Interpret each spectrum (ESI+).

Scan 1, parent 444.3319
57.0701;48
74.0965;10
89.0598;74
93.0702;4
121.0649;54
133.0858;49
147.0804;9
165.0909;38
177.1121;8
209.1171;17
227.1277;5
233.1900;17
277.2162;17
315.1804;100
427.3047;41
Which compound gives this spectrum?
Composition C24H46NO6+; not identified further. Retention time: 7.3 min.
Fragment ions: 57.0701 C4H9+; 93.0702 C7H9+; 121.0649 C8H9O+; 147.0804 C10H11O+; 165.0909 C10H13O2+; 209.1171 C12H17O3+; 227.1277 C12H19O4+; 233.1900 C16H25O+; 315.1804 C16H27O6+; 427.3047 C24H43O6+ (NH3 lost)

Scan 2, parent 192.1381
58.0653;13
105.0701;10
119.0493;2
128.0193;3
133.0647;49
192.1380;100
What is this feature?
Composition C12H18NO+; not identified further. Retention time: 7.3 min.
Fragment ions: 58.0653 C3H8N+; 105.0701 C8H9+ (C4H9NO lost); 119.0493 C8H7O+ (C4H11N lost); 133.0647 C9H9O+ (C3H9N lost); 192.1380 C12H18NO+ (precursor)
Chance of each structure for C12H18NO [M]+: (4-acetylphenyl)methyl-trimethylazanium, CC(=O)c1ccc(C[N+](C)(C)C)cc1 0.30; other 0.70

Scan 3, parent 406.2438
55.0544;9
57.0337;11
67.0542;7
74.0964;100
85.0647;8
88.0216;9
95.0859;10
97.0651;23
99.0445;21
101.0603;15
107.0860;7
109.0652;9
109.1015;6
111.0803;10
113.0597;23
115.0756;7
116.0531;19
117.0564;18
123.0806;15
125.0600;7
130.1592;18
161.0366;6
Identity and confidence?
Composition C19H36NO8+; not identified further. Retention time: 7.3 min.
Fragment ions: 55.0544 C4H7+; 57.0337 C3H5O+; 67.0542 C5H7+; 85.0647 C5H9O+; 95.0859 C7H11+; 97.0651 C6H9O+; 99.0445 C5H7O2+; 101.0603 C5H9O2+; 107.0860 C8H11+; 109.0652 C7H9O+; 109.1015 C8H13+; 111.0803 C7H11O+; 113.0597 C6H9O2+; 115.0756 C6H11O2+; 123.0806 C8H11O+; 125.0600 C7H9O2+

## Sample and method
Study organism: Cyanobacteria
Mass spectrometer: Q Exactive
Preparation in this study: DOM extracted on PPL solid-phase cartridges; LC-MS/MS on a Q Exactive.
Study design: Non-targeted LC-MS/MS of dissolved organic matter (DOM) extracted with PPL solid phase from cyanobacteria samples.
Extract: PPL solid phase extraction
Material: dissolved organic matter PPL extract
Project: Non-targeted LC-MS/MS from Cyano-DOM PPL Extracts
